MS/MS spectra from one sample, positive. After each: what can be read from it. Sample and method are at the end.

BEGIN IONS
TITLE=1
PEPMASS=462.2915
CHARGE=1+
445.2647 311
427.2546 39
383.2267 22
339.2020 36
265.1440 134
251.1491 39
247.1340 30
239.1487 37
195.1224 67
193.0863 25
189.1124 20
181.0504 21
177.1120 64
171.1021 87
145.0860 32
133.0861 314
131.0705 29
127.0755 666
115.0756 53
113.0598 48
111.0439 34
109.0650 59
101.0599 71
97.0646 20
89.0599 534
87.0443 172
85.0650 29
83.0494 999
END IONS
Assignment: Ion C19H44NO11+, likely [M+NH4]+ of C19H40O11; structure open. Retention time: 2.5 min.
Peak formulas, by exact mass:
  445.2647 = C19H41O11+ loss of NH3
  195.1224 = C8H19O5+
  177.1120 = C8H17O4+
  171.1021 = C9H15O3+
  133.0861 = C6H13O3+
  127.0755 = C7H11O2+
  115.0756 = C6H11O2+
  113.0598 = C6H9O2+
  109.0650 = C7H9O+
  101.0599 = C5H9O2+
  89.0599 = C4H9O2+
  87.0443 = C4H7O2+
  83.0494 = C5H7O+

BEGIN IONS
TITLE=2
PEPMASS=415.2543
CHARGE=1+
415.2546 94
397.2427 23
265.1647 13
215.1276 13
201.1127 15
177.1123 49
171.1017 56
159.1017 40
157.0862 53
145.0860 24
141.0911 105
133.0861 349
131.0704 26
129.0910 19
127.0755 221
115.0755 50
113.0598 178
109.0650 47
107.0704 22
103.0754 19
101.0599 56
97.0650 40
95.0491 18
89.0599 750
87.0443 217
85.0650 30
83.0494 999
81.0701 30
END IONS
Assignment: Composition C18H39O10+; not identified further. Retention time: 2.6 min.
Peak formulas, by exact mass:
  415.2546 = precursor
  177.1123 = C8H17O4+
  171.1017 = C9H15O3+
  159.1017 = C8H15O3+
  157.0862 = C8H13O3+
  141.0911 = C8H13O2+
  133.0861 = C6H13O3+
  127.0755 = C7H11O2+
  115.0755 = C6H11O2+
  113.0598 = C6H9O2+
  109.0650 = C7H9O+
  101.0599 = C5H9O2+
  97.0650 = C6H9O+
  89.0599 = C4H9O2+
  87.0443 = C4H7O2+
  83.0494 = C5H7O+

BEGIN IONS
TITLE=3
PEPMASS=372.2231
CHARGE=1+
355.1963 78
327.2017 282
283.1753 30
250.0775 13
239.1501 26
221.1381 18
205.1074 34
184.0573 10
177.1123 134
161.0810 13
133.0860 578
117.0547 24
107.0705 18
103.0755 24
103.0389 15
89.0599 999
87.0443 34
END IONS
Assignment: Ion C15H34NO9+, likely [M+NH4]+ of C15H30O9; structure open. Class: Carboxylic acids and derivatives. Retention time: 2.6 min.
Peak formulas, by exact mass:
  355.1963 = C15H31O9+ loss of NH3
  327.2017 = C14H31O8+ loss of CH3NO
  177.1123 = C8H17O4+
  133.0860 = C6H13O3+
  89.0599 = C4H9O2+
Ranked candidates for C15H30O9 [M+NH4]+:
  43% O=C(O)CCOCCOCCOCCOCCOCCOCCO
  9% COC(=O)COCCOCCOCCOCCOCCOCCO
  48% none of these

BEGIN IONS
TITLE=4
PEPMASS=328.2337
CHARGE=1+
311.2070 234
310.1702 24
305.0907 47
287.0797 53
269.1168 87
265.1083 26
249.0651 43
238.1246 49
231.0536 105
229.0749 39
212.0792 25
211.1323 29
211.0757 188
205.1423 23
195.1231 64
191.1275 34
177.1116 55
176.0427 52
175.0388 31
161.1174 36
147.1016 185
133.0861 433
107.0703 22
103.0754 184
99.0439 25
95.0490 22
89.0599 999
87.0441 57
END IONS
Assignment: Ion C14H34NO7+, likely [M+NH4]+ of C14H30O7; structure open. Class: Organooxygen compounds. Retention time: 2.6 min.
Peak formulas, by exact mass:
  311.2070 = C14H31O7+ loss of NH3
  195.1231 = C8H19O5+
  177.1116 = C8H17O4+
  147.1016 = C7H15O3+
  133.0861 = C6H13O3+
  103.0754 = C5H11O2+
  89.0599 = C4H9O2+
  87.0441 = C4H7O2+
Ranked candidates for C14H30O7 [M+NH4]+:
  10% OCCCOCCOCCOCCOCCOCCCO
  5% OCCCOCCCOCCOCCOCCOCCO (in silico)
  4% CC(O)COC(C)COCCOCCOCCOCCO (in silico)
  81% none of these

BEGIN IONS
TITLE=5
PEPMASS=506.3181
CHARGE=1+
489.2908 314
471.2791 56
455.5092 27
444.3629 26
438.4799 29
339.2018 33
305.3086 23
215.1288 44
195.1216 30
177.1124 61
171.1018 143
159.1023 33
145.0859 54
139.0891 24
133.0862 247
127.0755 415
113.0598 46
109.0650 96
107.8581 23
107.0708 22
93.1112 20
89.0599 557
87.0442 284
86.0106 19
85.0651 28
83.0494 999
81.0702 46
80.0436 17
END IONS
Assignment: Ion C21H48NO12+, likely [M+NH4]+ of C21H44O12; structure open. Retention time: 2.6 min.
Peak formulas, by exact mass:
  489.2908 = C21H45O12+ loss of NH3
  471.2791 = C21H43O11+ loss of H2O + NH3
  215.1288 = C11H19O4+
  177.1124 = C8H17O4+
  171.1018 = C9H15O3+
  145.0859 = C7H13O3+
  133.0862 = C6H13O3+
  127.0755 = C7H11O2+
  113.0598 = C6H9O2+
  109.0650 = C7H9O+
  89.0599 = C4H9O2+
  87.0442 = C4H7O2+
  83.0494 = C5H7O+
  81.0702 = C6H9+
Ranked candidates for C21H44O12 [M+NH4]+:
  11% OCCOCCOCC(COCCOCCO)(COCCOCCO)COCCOCCO
  5% OCCOCCOCCOCCOCC(O)CC(O)COCCOCCOCCOCCO (in silico)
  84% none of these

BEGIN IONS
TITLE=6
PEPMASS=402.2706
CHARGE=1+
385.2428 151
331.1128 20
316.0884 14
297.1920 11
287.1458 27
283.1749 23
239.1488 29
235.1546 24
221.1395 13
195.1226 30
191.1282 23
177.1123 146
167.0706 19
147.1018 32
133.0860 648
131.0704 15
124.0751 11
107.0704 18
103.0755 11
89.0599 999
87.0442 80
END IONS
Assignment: Ion C17H40NO9+, likely [M+NH4]+ of C17H36O9; structure open. Class: Organooxygen compounds. Retention time: 2.7 min.
Peak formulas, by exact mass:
  385.2428 = C17H37O9+ loss of NH3
  177.1123 = C8H17O4+
  133.0860 = C6H13O3+
  89.0599 = C4H9O2+
  87.0442 = C4H7O2+
Ranked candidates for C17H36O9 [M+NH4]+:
  23% COCCOCCOCCOCCOCCOCCOCCOCCO
  6% OCCOCCOCCOCCCOCCOCCOCCOCCO (in silico)
  3% OCCOCCOCCCOCCOCCOCCOCCOCCO (in silico)
  68% none of these

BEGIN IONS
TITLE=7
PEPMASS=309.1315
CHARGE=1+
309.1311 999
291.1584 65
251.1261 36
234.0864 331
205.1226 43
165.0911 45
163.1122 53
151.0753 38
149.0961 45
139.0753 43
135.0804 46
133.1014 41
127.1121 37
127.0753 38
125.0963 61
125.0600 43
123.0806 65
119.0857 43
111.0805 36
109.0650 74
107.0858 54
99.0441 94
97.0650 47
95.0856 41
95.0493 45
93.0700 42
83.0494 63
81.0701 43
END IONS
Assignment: Ion C14H22NaO6+, likely [M+Na]+ of C14H22O6; structure open. Class: Benzene and substituted derivatives. Retention time: 2.7 min.
Peak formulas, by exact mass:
  309.1311 = precursor
  251.1261 = C12H20NaO4+ loss of C2H2O2
  234.0864 = C11H15NaO4+•
  205.1226 = C13H17O2+
  165.0911 = C10H13O2+
  163.1122 = C11H15O+
  151.0753 = C9H11O2+
  149.0961 = C10H13O+
  139.0753 = C8H11O2+
  135.0804 = C9H11O+
  133.1014 = C10H13+
  127.1121 = C8H15O+
  127.0753 = C7H11O2+
  125.0963 = C8H13O+
  125.0600 = C7H9O2+
  123.0806 = C8H11O+
  119.0857 = C9H11+
  111.0805 = C7H11O+
  109.0650 = C7H9O+
  107.0858 = C8H11+
  99.0441 = C5H7O2+
  97.0650 = C6H9O+
  95.0856 = C7H11+
  95.0493 = C6H7O+
  93.0700 = C7H9+
  83.0494 = C5H7O+
  81.0701 = C6H9+
Ranked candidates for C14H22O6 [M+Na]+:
  52% COc1cc(CCCO)cc(OC)c1OC(CO)CO
  48% none of these

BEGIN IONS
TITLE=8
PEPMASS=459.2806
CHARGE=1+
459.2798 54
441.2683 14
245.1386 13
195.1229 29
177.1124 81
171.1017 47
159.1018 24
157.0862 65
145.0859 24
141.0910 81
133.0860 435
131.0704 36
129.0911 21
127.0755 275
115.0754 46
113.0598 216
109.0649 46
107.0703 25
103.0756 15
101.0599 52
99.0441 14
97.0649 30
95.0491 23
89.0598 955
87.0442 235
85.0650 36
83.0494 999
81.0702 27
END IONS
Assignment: Composition C20H43O11+; not identified further. Class: Organooxygen compounds. Retention time: 2.7 min.
Peak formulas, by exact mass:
  459.2798 = precursor
  177.1124 = C8H17O4+
  171.1017 = C9H15O3+
  157.0862 = C8H13O3+
  141.0910 = C8H13O2+
  133.0860 = C6H13O3+
  127.0755 = C7H11O2+
  115.0754 = C6H11O2+
  113.0598 = C6H9O2+
  109.0649 = C7H9O+
  101.0599 = C5H9O2+
  89.0598 = C4H9O2+
  87.0442 = C4H7O2+
  83.0494 = C5H7O+

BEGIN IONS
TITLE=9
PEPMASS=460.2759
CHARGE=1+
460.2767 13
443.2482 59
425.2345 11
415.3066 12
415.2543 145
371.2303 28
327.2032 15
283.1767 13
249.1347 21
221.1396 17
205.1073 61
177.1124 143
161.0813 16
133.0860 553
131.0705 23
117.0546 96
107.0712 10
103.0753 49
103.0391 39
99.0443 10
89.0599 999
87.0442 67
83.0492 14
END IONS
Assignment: Ion C19H42NO11+, likely [M+NH4]+ of C19H38O11; structure open. Class: Carboxylic acids and derivatives. Retention time: 2.9 min.
Peak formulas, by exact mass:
  460.2767 = precursor
  443.2482 = C19H39O11+ loss of NH3
  415.2543 = C18H39O10+ loss of CH3NO
  205.1073 = C9H17O5+
  177.1124 = C8H17O4+
  133.0860 = C6H13O3+
  117.0546 = C5H9O3+
  103.0753 = C5H11O2+
  89.0599 = C4H9O2+
  87.0442 = C4H7O2+
Ranked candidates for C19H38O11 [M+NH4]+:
  18% O=COCCOCCOCCOCCOCCOCCOCCOCCOCCO (in silico)
  12% O=C(O)CCOCCOCCOCCOCCOCCOCCOCCOCCO
  70% none of these

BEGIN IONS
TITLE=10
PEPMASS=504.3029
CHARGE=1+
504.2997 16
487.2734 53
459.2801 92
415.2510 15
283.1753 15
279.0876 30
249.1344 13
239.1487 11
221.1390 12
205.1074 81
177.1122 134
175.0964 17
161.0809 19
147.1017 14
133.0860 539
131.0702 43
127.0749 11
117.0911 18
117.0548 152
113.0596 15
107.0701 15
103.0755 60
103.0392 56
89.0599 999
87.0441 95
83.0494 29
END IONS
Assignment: Ion C21H46NO12+, likely [M+NH4]+ of C21H42O12; structure open. Class: Carboxylic acids and derivatives. Retention time: 3.0 min.
Peak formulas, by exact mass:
  504.2997 = precursor
  459.2801 = C20H43O11+ loss of CH3NO
  205.1074 = C9H17O5+
  177.1122 = C8H17O4+
  133.0860 = C6H13O3+
  131.0702 = C6H11O3+
  117.0548 = C5H9O3+
  103.0755 = C5H11O2+
  103.0392 = C4H7O3+
  89.0599 = C4H9O2+
  87.0441 = C4H7O2+
Ranked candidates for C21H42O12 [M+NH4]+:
  15% O=C(O)CCOCCOCCOCCOCCOCCOCCOCCOCCOCCO
  7% COC(=O)COCCOCCOCCOCCOCCOCCOCCOCCOCCO
  78% none of these

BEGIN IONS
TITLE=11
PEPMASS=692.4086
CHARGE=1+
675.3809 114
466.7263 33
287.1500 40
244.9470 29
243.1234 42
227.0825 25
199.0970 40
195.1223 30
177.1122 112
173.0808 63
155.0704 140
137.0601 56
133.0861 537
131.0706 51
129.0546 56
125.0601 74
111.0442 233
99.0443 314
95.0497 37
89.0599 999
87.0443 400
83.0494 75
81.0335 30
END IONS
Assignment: Ion C30H62NO16+, likely [M+NH4]+ of C30H58O16; structure open. Retention time: 3.0 min.
Peak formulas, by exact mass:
  675.3809 = C30H59O16+ loss of NH3
  287.1500 = C14H23O6+
  243.1234 = C12H19O5+
  199.0970 = C10H15O4+
  177.1122 = C8H17O4+
  173.0808 = C8H13O4+
  155.0704 = C8H11O3+
  137.0601 = C8H9O2+
  133.0861 = C6H13O3+
  131.0706 = C6H11O3+
  129.0546 = C6H9O3+
  125.0601 = C7H9O2+
  111.0442 = C6H7O2+
  99.0443 = C5H7O2+
  89.0599 = C4H9O2+
  87.0443 = C4H7O2+
  83.0494 = C5H7O+

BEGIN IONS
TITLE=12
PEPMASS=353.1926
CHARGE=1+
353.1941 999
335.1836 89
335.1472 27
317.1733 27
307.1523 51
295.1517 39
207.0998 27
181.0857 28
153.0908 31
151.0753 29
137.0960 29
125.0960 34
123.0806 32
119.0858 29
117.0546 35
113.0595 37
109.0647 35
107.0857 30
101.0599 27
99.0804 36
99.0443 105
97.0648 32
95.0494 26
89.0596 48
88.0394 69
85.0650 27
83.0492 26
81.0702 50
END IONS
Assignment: Ion C14H29N2O8+, likely [M+NH4]+ of C14H25NO8; structure open. Another ion of the same compound would help confirm this. Retention time: 3.0 min.
Peak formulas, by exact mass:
  353.1941 = precursor
  181.0857 = C10H13O3+
  153.0908 = C9H13O2+
  151.0753 = C9H11O2+
  137.0960 = C9H13O+
  125.0960 = C8H13O+
  123.0806 = C8H11O+
  119.0858 = C9H11+
  117.0546 = C5H9O3+
  113.0595 = C6H9O2+
  109.0647 = C7H9O+
  107.0857 = C8H11+
  101.0599 = C5H9O2+
  99.0804 = C6H11O+
  99.0443 = C5H7O2+
  97.0648 = C6H9O+
  95.0494 = C6H7O+
  89.0596 = C4H9O2+
  88.0394 = C3H6NO2+
  85.0650 = C5H9O+
  83.0492 = C5H7O+
  81.0702 = C6H9+

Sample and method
Study organism: Homo sapiens
Acquired on: Q Exactive
Preparation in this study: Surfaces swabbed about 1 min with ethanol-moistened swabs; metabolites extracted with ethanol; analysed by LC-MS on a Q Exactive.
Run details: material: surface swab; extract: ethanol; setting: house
Data set: Homechem LCMS data
